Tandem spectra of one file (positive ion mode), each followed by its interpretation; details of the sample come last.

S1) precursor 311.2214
<293.2108, 100> C18H29O3+ (H2O lost)
<81.0699, 47> C6H9+
<67.0542, 43> C5H7+
<95.0853, 38> C7H11+
<55.0544, 37> C4H7+
<275.1996, 34> C18H27O2+ (2 H2O lost)
<109.1014, 31> C8H13+
<93.0698, 28> C7H9+
<69.0699, 25> C5H9+
<79.0542, 24> C6H7+
Call: Composition C18H31O4+; not identified further. RT 374 s.

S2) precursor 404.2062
<105.0698, 100> C8H9+
<121.0647, 40> C8H9O+
<93.0698, 26> C7H9+
<69.0335, 14> C4H5O+
<126.0217, 6>
<67.0543, 5> C5H7+
<129.0544, 5> C6H9O3+
<57.0336, 4> C3H5O+
<91.0541, 4> C7H7+
<83.0491, 4> C5H7O+
Call: Composition C22H30NO6+; not identified further. RT 375 s.

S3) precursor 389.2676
<389.2680, 100> C24H37O4+ (precursor)
<105.0698, 92> C8H9+
<371.2569, 58> C24H35O3+ (H2O lost)
<353.2472, 49> C24H33O2+ (2 H2O lost)
<106.0732, 48>
<109.0647, 43> C7H9O+
<97.0648, 35> C6H9O+
<335.2354, 24> C24H31O+ (3 H2O lost)
<81.0698, 16> C6H9+
<123.0806, 16> C8H11O+
Call: Composition C24H37O4+; not identified further. Class: Steroids and steroid derivatives. May be an in-source fragment. RT 375 s.

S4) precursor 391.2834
<355.2627, 100> C24H35O2+ (2 H2O lost)
<373.2730, 43> C24H37O3+ (H2O lost)
<107.0853, 32> C8H11+
<149.0228, 28> C8H5O3+
<93.0698, 28> C7H9+
<105.0698, 27> C8H9+
<133.1012, 26> C10H13+
<159.1165, 26> C12H15+
<119.0855, 22> C9H11+
<95.0853, 22> C7H11+
Call: Composition C24H39O4+; not identified further. Class: Steroids and steroid derivatives. RT 375 s.
Ranked candidates for C24H38O4 [M+H]+: 3beta-Hydroxy-11-oxo-5beta-cholan-24-oic Acid, CC(CCC(=O)O)C1CCC2C3CCC4CC(O)CCC4(C)C3C(=O)CC12C, p=0.09; 3alpha,12beta-Dihydroxy-5beta-chol-9(11)-en-24-oic Acid, CC(CCC(=O)O)C1CCC2C3CCC4CC(O)CCC4(C)C3=CC(O)C12C, p=0.08; CC12CCCCC1C(O)CC1C2CCC2(C)C(C(CCC=O)C(=O)O)CCC12, p=0.03; something else, p=0.80

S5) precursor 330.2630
<330.2632, 100> C18H36NO4+ (precursor)
<73.0283, 85> C3H5O2+
<284.2580, 22> C17H34NO2+ (CH2O2 lost)
<212.2371, 13> C14H30N+ (C4H6O4 lost)
<57.0701, 12> C4H9+
<70.0651, 7> C4H8N+
<258.2421, 5> C15H32NO2+ (C3H4O2 lost)
<116.0706, 5> C5H10NO2+
<71.0855, 4> C5H11+
<67.0542, 4> C5H7+
Call: Composition C18H36NO4+; not identified further. RT 375 s.

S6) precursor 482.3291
<75.0262, 100> C3H7S+
<428.2974, 68> C27H42NOS+ (3 H2O lost)
<446.3081, 25> C27H44NO2S+ (2 H2O lost)
<92.0527, 19> C3H10NS+
<337.2520, 15> C24H33O+ (C3H15NO3S lost)
<209.1323, 9> C16H17+
<319.2410, 8> C24H31+ (C3H17NO4S lost)
<105.0699, 8> C8H9+
<213.1636, 8> C16H21+
<119.0854, 7> C9H11+
Call: Likely formula C27H47NO4S ([M+H]+, ion C27H48NO4S+). Class: Steroids and steroid derivatives. RT 376 s.
Ranked candidates for C27H47NO4S [M+H]+: CSCCNC(=O)CCC(C)C1CCC2C3C(O)CC4CC(O)CCC4(C)C3CC(O)C12C, p=0.45; CSCCNC(=O)CCC(C)C1CCC2C3C(O)C(O)C4CC(O)CCC4(C)C3CCC12C, p=0.14; CSCCNC(=O)CCC(C)C1C(O)CC2C3C(O)CC4CC(O)CCC4(C)C3CCC21C (in silico), p=0.03; something else, p=0.38

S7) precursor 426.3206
<355.2625, 100> C24H35O2+ (H9NO3 lost)
<373.2729, 54> C24H37O3+ (2 H2O + NH3 lost)
<213.1636, 12> C16H21+
<107.0854, 11> C8H11+
<145.1011, 11> C11H13+
<119.0854, 10> C9H11+
<159.1168, 10> C12H15+
<105.0699, 9> C8H9+
<81.0698, 9> C6H9+
<147.1167, 9> C11H15+
Call: cholic acid, C24H40O5, [M+NH4]+, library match (level 2). SMILES CC(CCC(=O)O)C1CCC2C3C(O)CC4CC(O)CCC4(C)C3CC(O)C12C. Class: Lipids and lipid-like molecules > Steroids and steroid derivatives. RT 376 s.

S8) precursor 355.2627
<355.2624, 100> C24H35O2+ (precursor)
<81.0698, 15> C6H9+
<107.0854, 14> C8H11+
<119.0855, 13> C9H11+
<105.0698, 13> C8H9+
<133.1009, 13> C10H13+
<145.1012, 12> C11H13+
<95.0854, 12> C7H11+
<159.1167, 11> C12H15+ (C12H20O2 lost)
<93.0698, 10> C7H9+
Call: Composition C24H35O2+; not identified further. Class: Steroids and steroid derivatives. RT 377 s.

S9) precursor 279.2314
<67.0543, 100> C5H7+
<81.0698, 98> C6H9+ (C12H22O2 lost)
<279.2311, 95> C18H31O2+ (precursor)
<95.0854, 93> C7H11+ (C11H20O2 lost)
<109.1011, 34> C8H13+ (C10H18O2 lost)
<93.0696, 27> C7H9+ (C11H22O2 lost)
<79.0541, 26> C6H7+
<219.0568, 24>
<69.0698, 24> C5H9+
<261.2196, 21>
Call: Composition C18H31O2+; not identified further. Class: Fatty Acyls. May be an in-source fragment. RT 377 s.

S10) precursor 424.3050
<371.2572, 100> C24H35O3+ (2 H2O + NH3 lost)
<353.2467, 48> C24H33O2+ (H9NO3 lost)
<424.3093, 17> C24H42NO5+ (precursor)
<81.0697, 15> C6H9+
<95.0853, 14> C7H11+
<93.0698, 14> C7H9+
<105.0697, 13> C8H9+
<107.0856, 11> C8H11+
<389.2666, 11>
<149.0957, 11>
Call: Tentative: 3-Dehydrocholic acid (C24H38O5, [M+NH4]+), CC(CCC(=O)O)C1CCC2C3C(O)CC4CC(=O)CCC4(C)C3CC(O)C12C, or a close isomer. Class: Lipids and lipid-like molecules / Steroids and steroid derivatives. RT 378 s.

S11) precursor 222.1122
<222.1120, 100> C12H16NO3+ (precursor)
<58.0653, 59> C3H8N+ (C9H8O3 lost)
<119.0490, 49> C8H7O+ (C4H9NO2 lost)
<178.1227, 33> C11H16NO+ (CO2 lost)
<135.0441, 32> C8H7O2+ (C4H9NO lost)
<163.0388, 23> C9H7O3+ (C3H9N lost)
<118.0410, 20> C8H6O+•
<91.0628, 12>
<107.0489, 12> C7H7O+ (C5H9NO2 lost)
<59.0730, 6>
Call: Composition C12H16NO3+; not identified further. RT 379 s.

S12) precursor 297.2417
<279.2315, 100> C18H31O2+ (H2O lost)
<81.0698, 74> C6H9+
<95.0854, 72> C7H11+
<67.0542, 55> C5H7+
<109.1012, 33> C8H13+ (C10H20O3 lost)
<69.0698, 30> C5H9+
<297.2420, 28> C18H33O3+ (precursor)
<261.2209, 26> C18H29O+ (2 H2O lost)
<93.0698, 25> C7H9+
<79.0541, 22> C6H7+
Call: Composition C18H33O3+; not identified further. RT 380 s.

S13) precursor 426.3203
<355.2624, 100> C24H35O2+ (H9NO3 lost)
<373.2727, 50> C24H37O3+ (2 H2O + NH3 lost)
<159.1166, 12> C12H15+
<105.0698, 11> C8H9+
<107.0854, 11> C8H11+
<95.0854, 10> C7H11+
<119.0855, 10> C9H11+
<81.0697, 9> C6H9+
<145.1010, 9> C11H13+
<213.1637, 9> C16H21+
Call: C24H40O5, seen as [M+NH4]+. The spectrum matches cholic acid, C(C)(CCC(=O)O)C1CCC2C3C(O)CC4CC(O)CCC4(C)C3CC(O)C12C (MSI level 2). A positional isomer or stereoisomer could give the same spectrum. (Steroids and steroid derivatives). RT 380 s.

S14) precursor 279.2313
<81.0697, 100> C6H9+ (C12H22O2 lost)
<67.0542, 82> C5H7+
<279.2314, 80> C18H31O2+ (precursor)
<95.0854, 78> C7H11+ (C11H20O2 lost)
<109.1011, 39> C8H13+ (C10H18O2 lost)
<93.0698, 29> C7H9+ (C11H22O2 lost)
<69.0698, 28> C5H9+
<79.0541, 25> C6H7+
<261.2211, 23> C18H29O+ (H2O lost)
<121.1011, 22> C9H13+ (C9H18O2 lost)
Call: Composition C18H31O2+; not identified further. Class: Fatty Acyls. May be an in-source fragment. RT 380 s.

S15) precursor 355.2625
<355.2626, 100> C24H35O2+ (precursor)
<95.0854, 14> C7H11+
<105.0699, 14> C8H9+
<119.0856, 14> C9H11+
<81.0698, 13> C6H9+
<107.0853, 13> C8H11+
<133.1009, 12> C10H13+
<145.1010, 11> C11H13+
<93.0697, 11> C7H9+
<121.1011, 10> C9H13+
Call: Composition C24H35O2+; not identified further. Class: Steroids and steroid derivatives. May be an in-source fragment. RT 380 s.

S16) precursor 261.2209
<261.2209, 100> C18H29O+ (precursor)
<121.1011, 29> C9H13+ (C9H16O lost)
<81.0697, 28> C6H9+ (C12H20O lost)
<93.0697, 27> C7H9+ (C11H20O lost)
<67.0542, 26> C5H7+ (C13H22O lost)
<135.1167, 21> C10H15+ (C8H14O lost)
<79.0541, 21> C6H7+ (C12H22O lost)
<95.0854, 20> C7H11+ (C11H18O lost)
<243.2105, 17> C18H27+ (H2O lost)
<107.0855, 17> C8H11+ (C10H18O lost)
Call: Composition C18H29O+; not identified further. RT 382 s.

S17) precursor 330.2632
<71.0855, 100> C5H11+
<277.2159, 93> C18H29O2+ (2 H2O + NH3 lost)
<99.0803, 84> C6H11O+
<189.1119, 55> C9H17O4+ (C9H19N lost)
<97.1011, 42> C7H13+
<81.0697, 40> C6H9+
<151.1116, 38> C10H15O+ (C8H21NO3 lost)
<179.1430, 38> C12H19O+ (C6H17NO3 lost)
<55.0544, 37> C4H7+
<125.0960, 36> C8H13O+
Call: Likely formula C18H32O4 ([M+NH4]+, ion C18H36NO4+). RT 383 s.

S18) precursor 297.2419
<279.2315, 100> C18H31O2+ (H2O lost)
<81.0698, 84> C6H9+
<95.0854, 80> C7H11+
<67.0542, 65> C5H7+
<109.1011, 42> C8H13+ (C10H20O3 lost)
<69.0699, 37> C5H9+
<93.0698, 34> C7H9+
<297.2418, 32> C18H33O3+ (precursor)
<261.2209, 25> C18H29O+ (2 H2O lost)
<55.0544, 25> C4H7+
Call: Composition C18H33O3+; not identified further. RT 383 s.

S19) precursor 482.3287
<75.0262, 100> C3H7S+
<428.2975, 54> C27H42NOS+ (3 H2O lost)
<446.3080, 40> C27H44NO2S+ (2 H2O lost)
<92.0528, 19> C3H10NS+
<337.2517, 15> C24H33O+ (C3H15NO3S lost)
<464.3202, 11> C27H46NO3S+ (H2O lost)
<159.1167, 10> C12H15+
<133.1008, 10> C10H13+
<95.0854, 9> C7H11+
<105.0697, 9> C8H9+
Call: Likely formula C27H47NO4S ([M+H]+, ion C27H48NO4S+). Class: Steroids and steroid derivatives. RT 383 s.
Ranked candidates for C27H47NO4S [M+H]+: CSCCNC(=O)CCC(C)C1CCC2C3C(O)CC4CC(O)CCC4(C)C3CC(O)C12C, p=0.45; CSCCNC(=O)CCC(C)C1CCC2C3C(O)C(O)C4CC(O)CCC4(C)C3CCC12C, p=0.14; CSCCNC(=O)CCC(C)C1C(O)CC2C3C(O)CC4CC(O)CCC4(C)C3CCC21C (in silico), p=0.03; something else, p=0.38

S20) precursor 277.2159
<277.2159, 100> C18H29O2+ (precursor)
<93.0698, 51> C7H9+ (C11H20O2 lost)
<81.0698, 38> C6H9+ (C12H20O2 lost)
<79.0541, 36> C6H7+ (C12H22O2 lost)
<107.0854, 33> C8H11+ (C10H18O2 lost)
<67.0542, 32> C5H7+
<121.1011, 25> C9H13+ (C9H16O2 lost)
<95.0854, 21> C7H11+ (C11H18O2 lost)
<71.0854, 17> C5H11+
<135.1167, 16> C10H15+ (C8H14O2 lost)
Call: Composition C18H29O2+; not identified further. RT 383 s.

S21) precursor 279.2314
<81.0698, 100> C6H9+ (C12H22O2 lost)
<95.0854, 84> C7H11+ (C11H20O2 lost)
<279.2316, 83> C18H31O2+ (precursor)
<67.0542, 81> C5H7+
<109.1012, 41> C8H13+ (C10H18O2 lost)
<69.0699, 26> C5H9+
<261.2210, 25> C18H29O+ (H2O lost)
<93.0698, 25> C7H9+ (C11H22O2 lost)
<79.0542, 23> C6H7+
<121.1011, 22> C9H13+ (C9H18O2 lost)
Call: Composition C18H31O2+; not identified further. Class: Fatty Acyls. May be an in-source fragment. RT 384 s.

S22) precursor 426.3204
<355.2625, 100> C24H35O2+ (H9NO3 lost)
<373.2728, 60> C24H37O3+ (2 H2O + NH3 lost)
<145.1012, 12> C11H13+
<213.1638, 11> C16H21+
<105.0700, 10> C8H9+
<107.0854, 10> C8H11+
<95.0854, 10> C7H11+
<119.0855, 10> C9H11+
<81.0698, 10> C6H9+
<159.1167, 9> C12H15+
Call: [M+NH4]+, C24H40O5, CC(CCC(=O)O)C1CCC2C3C(O)CC4CC(O)CCC4(C)C3CC(O)C12C, cholic acid [level 2]. (Lipids and lipid-like molecules / Steroids and steroid derivatives). RT 384 s.

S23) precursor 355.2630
<355.2624, 100> C24H35O2+ (precursor)
<95.0855, 15> C7H11+
<159.1167, 14> C12H15+ (C12H20O2 lost)
<81.0698, 14> C6H9+
<107.0855, 14> C8H11+
<105.0699, 13> C8H9+
<145.1012, 13> C11H13+
<133.1008, 12> C10H13+
<93.0699, 11> C7H9+
<213.1635, 11> C16H21+ (C8H14O2 lost)
Call: Composition C24H35O2+; not identified further. Class: Steroids and steroid derivatives. May be an in-source fragment. RT 385 s.

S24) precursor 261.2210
<261.2210, 100> C18H29O+ (precursor)
<93.0698, 26> C7H9+ (C11H20O lost)
<121.1011, 24> C9H13+ (C9H16O lost)
<81.0698, 23> C6H9+ (C12H20O lost)
<67.0543, 21> C5H7+ (C13H22O lost)
<243.2104, 21> C18H27+ (H2O lost)
<135.1167, 17> C10H15+ (C8H14O lost)
<95.0854, 16> C7H11+ (C11H18O lost)
<79.0541, 15> C6H7+ (C12H22O lost)
<107.0854, 15> C8H11+ (C10H18O lost)
Call: Composition C18H29O+; not identified further. RT 386 s.

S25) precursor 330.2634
<189.1121, 100> C9H17O4+ (C9H19N lost)
<277.2164, 74> C18H29O2+ (2 H2O + NH3 lost)
<97.1011, 68> C7H13+
<125.0959, 62> C8H13O+
<55.0545, 56> C4H7+
<83.0854, 47> C6H11+
<71.0854, 45> C5H11+
<330.2658, 35> C18H36NO4+ (precursor)
<99.0803, 32> C6H11O+
<81.0699, 32> C6H9+
Call: Composition C18H36NO4+; not identified further. Class: Fatty Acyls. RT 386 s.

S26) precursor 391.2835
<309.2571, 100> C23H33+ (CH6O4 lost)
<355.2623, 87> C24H35O2+ (2 H2O lost)
<145.1011, 77> C11H13+
<373.2728, 56> C24H37O3+ (H2O lost)
<337.2517, 26> C24H33O+ (3 H2O lost)
<107.0854, 24> C8H11+
<149.1324, 22> C11H17+
<95.0854, 21> C7H11+
<105.0698, 20> C8H9+
<81.0698, 20> C6H9+
Call: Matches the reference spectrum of 12-Ketolithocholic acid. Formula C24H38O4, ion [M+H]+, structure C(=O)(O)CCC(C)C1CCC2C3CCC4CC(O)CCC4(C)C3CC(=O)C12C. Class: Steroids and steroid derivatives. RT 387 s.

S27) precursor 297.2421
<279.2315, 100> C18H31O2+ (H2O lost)
<81.0698, 86> C6H9+
<95.0854, 73> C7H11+
<67.0543, 59> C5H7+
<109.1012, 35> C8H13+ (C10H20O3 lost)
<69.0699, 33> C5H9+
<93.0698, 29> C7H9+
<297.2435, 26> C18H33O3+ (precursor)
<261.2212, 26> C18H29O+ (2 H2O lost)
<55.0545, 24> C4H7+
Call: Composition C18H33O3+; not identified further. RT 387 s.

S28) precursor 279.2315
<81.0698, 100> C6H9+ (C12H22O2 lost)
<95.0854, 85> C7H11+ (C11H20O2 lost)
<279.2317, 83> C18H31O2+ (precursor)
<67.0542, 81> C5H7+
<109.1012, 42> C8H13+ (C10H18O2 lost)
<93.0698, 29> C7H9+ (C11H22O2 lost)
<79.0542, 25> C6H7+
<69.0699, 24> C5H9+
<55.0544, 22> C4H7+
<261.2210, 21> C18H29O+ (H2O lost)
Call: Composition C18H31O2+; not identified further. Class: Fatty Acyls. May be an in-source fragment. RT 387 s.

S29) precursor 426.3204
<355.2626, 100> C24H35O2+ (H9NO3 lost)
<373.2729, 56> C24H37O3+ (2 H2O + NH3 lost)
<145.1009, 11> C11H13+
<159.1166, 11> C12H15+
<95.0854, 10> C7H11+
<105.0698, 10> C8H9+
<81.0699, 10> C6H9+
<107.0855, 9> C8H11+
<119.0854, 9> C9H11+
<213.1632, 9> C16H21+
Call: C24H40O5, seen as [M+NH4]+. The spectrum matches cholic acid, CC(CCC(=O)O)C1CCC2C3C(O)CC4CC(O)CCC4(C)C3CC(O)C12C (MSI level 2). (Lipids and lipid-like molecules > Steroids and steroid derivatives). RT 388 s.

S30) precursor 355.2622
<355.2626, 100> C24H35O2+ (precursor)
<309.2573, 72> C23H33+ (CH2O2 lost)
<145.1012, 72> C11H13+
<149.1324, 22> C11H17+
<199.1481, 14> C15H19+ (C9H16O2 lost)
<107.0855, 12> C8H11+
<81.0698, 12> C6H9+
<109.1011, 11> C8H13+
<95.0855, 11> C7H11+
<93.0699, 10> C7H9+
Call: Composition C24H35O2+; not identified further. Class: Steroids and steroid derivatives. May be an in-source fragment. RT 388 s.

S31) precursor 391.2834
<309.2571, 100> C23H33+ (CH6O4 lost)
<355.2628, 88> C24H35O2+ (2 H2O lost)
<145.1011, 80> C11H13+
<373.2731, 53> C24H37O3+ (H2O lost)
<337.2518, 31> C24H33O+ (3 H2O lost)
<107.0855, 26> C8H11+
<105.0699, 21> C8H9+
<199.1480, 21> C15H19+ (C9H20O4 lost)
<149.1326, 20> C11H17+
<133.1010, 18> C10H13+
Call: [M+H]+, C24H38O4, CC(CCC(=O)O)C1CCC2C3CCC4CC(O)CCC4(C)C3CC(=O)C12C, 12-Ketolithocholic acid [level 2]. (Steroids and steroid derivatives). RT 390 s.

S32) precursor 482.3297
<75.0262, 100> C3H7S+
<428.2972, 49> C27H42NOS+ (3 H2O lost)
<446.3079, 37> C27H44NO2S+ (2 H2O lost)
<92.0527, 17> C3H10NS+
<337.2527, 17> C24H33O+ (C3H15NO3S lost)
<95.0855, 13> C7H11+
<107.0856, 10> C8H11+
<105.0697, 10> C8H9+
<81.0698, 10> C6H9+
<143.0854, 9> C11H11+
Call: Likely formula C27H47NO4S ([M+H]+, ion C27H48NO4S+). Class: Steroids and steroid derivatives. RT 390 s.
Ranked candidates for C27H47NO4S [M+H]+: CSCCNC(=O)CCC(C)C1CCC2C3C(O)CC4CC(O)CCC4(C)C3CC(O)C12C, p=0.45; CSCCNC(=O)CCC(C)C1CCC2C3C(O)C(O)C4CC(O)CCC4(C)C3CCC12C, p=0.14; CSCCNC(=O)CCC(C)C1C(O)CC2C3C(O)CC4CC(O)CCC4(C)C3CCC21C (in silico), p=0.03; something else, p=0.38

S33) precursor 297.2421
<279.2316, 100> C18H31O2+ (H2O lost)
<81.0698, 81> C6H9+
<95.0854, 73> C7H11+
<67.0543, 60> C5H7+
<109.1011, 33> C8H13+ (C10H20O3 lost)
<69.0699, 33> C5H9+
<297.2424, 31> C18H33O3+ (precursor)
<93.0698, 28> C7H9+
<261.2211, 27> C18H29O+ (2 H2O lost)
<121.1011, 25> C9H13+ (C9H20O3 lost)
Call: Composition C18H33O3+; not identified further. RT 391 s.

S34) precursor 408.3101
<373.2726, 100> C24H37O3+ (H2O + NH3 lost)
<355.2627, 68> C24H35O2+ (2 H2O + NH3 lost)
<309.2572, 60> C23H33+ (CH9NO4 lost)
<145.1013, 51> C11H13+
<391.2828, 42> C24H39O4+ (NH3 lost)
<95.0855, 19> C7H11+
<337.2525, 19> C24H33O+ (H9NO3 lost)
<81.0698, 19> C6H9+
<408.3127, 18> C24H42NO4+ (precursor)
<107.0854, 16> C8H11+
Call: Putatively 12-Ketolithocholic acid (C24H38O4, [M+NH4]+): C1CC(O)CC2CCC3C(CC(=O)C4(C)C(C(C)CCC(=O)O)CCC34)C12C. Class: Steroids and steroid derivatives. RT 391 s.

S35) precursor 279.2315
<279.2316, 100> C18H31O2+ (precursor)
<81.0698, 93> C6H9+ (C12H22O2 lost)
<67.0543, 81> C5H7+
<95.0855, 80> C7H11+ (C11H20O2 lost)
<109.1011, 36> C8H13+ (C10H18O2 lost)
<261.2209, 29> C18H29O+ (H2O lost)
<93.0698, 26> C7H9+ (C11H22O2 lost)
<79.0541, 25> C6H7+
<69.0699, 24> C5H9+
<55.0544, 22> C4H7+
Call: Composition C18H31O2+; not identified further. Class: Fatty Acyls. May be an in-source fragment. RT 391 s.

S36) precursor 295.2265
<67.0542, 100> C5H7+
<81.0698, 90> C6H9+
<277.2158, 81> C18H29O2+ (H2O lost)
<295.2267, 62> C18H31O3+ (precursor)
<55.0545, 58> C4H7+
<93.0698, 58> C7H9+
<79.0543, 54> C6H7+
<95.0854, 52> C7H11+
<69.0698, 45> C5H9+
<109.1014, 33> C8H13+ (C10H18O3 lost)
Call: Composition C18H31O3+; not identified further. RT 391 s.

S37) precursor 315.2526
<279.2316, 100> C18H31O2+ (2 H2O lost)
<81.0698, 70> C6H9+
<95.0854, 67> C7H11+
<67.0543, 48> C5H7+
<69.0699, 34> C5H9+
<109.1011, 32> C8H13+
<121.1010, 30> C9H13+ (C9H22O4 lost)
<93.0698, 30> C7H9+
<261.2213, 28> C18H29O+ (3 H2O lost)
<297.2419, 23> C18H33O3+ (H2O lost)
Call: Composition C18H35O4+; not identified further. Class: Fatty Acyls. RT 391 s.

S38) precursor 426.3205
<355.2625, 100> C24H35O2+ (H9NO3 lost)
<373.2727, 57> C24H37O3+ (2 H2O + NH3 lost)
<213.1635, 11> C16H21+
<145.1012, 11> C11H13+
<107.0854, 11> C8H11+
<105.0697, 10> C8H9+
<93.0699, 10> C7H9+
<81.0697, 9> C6H9+
<95.0854, 9> C7H11+
<119.0856, 9> C9H11+
Call: C24H40O5, seen as [M+NH4]+. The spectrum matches cholic acid, CC(CCC(=O)O)C1CCC2C3C(O)CC4CC(O)CCC4(C)C3CC(O)C12C (MSI level 2). Class: Lipids and lipid-like molecules > Steroids and steroid derivatives. RT 391 s.

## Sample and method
Organism: Mus musculus
Instrument: Q Exactive
Preparation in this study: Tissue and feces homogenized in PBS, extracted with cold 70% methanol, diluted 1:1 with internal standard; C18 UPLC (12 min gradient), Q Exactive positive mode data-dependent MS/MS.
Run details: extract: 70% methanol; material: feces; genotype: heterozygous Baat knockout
Project: BAAT knockout mouse metabolome
Keywords: Mouse, bile acid, BAAT
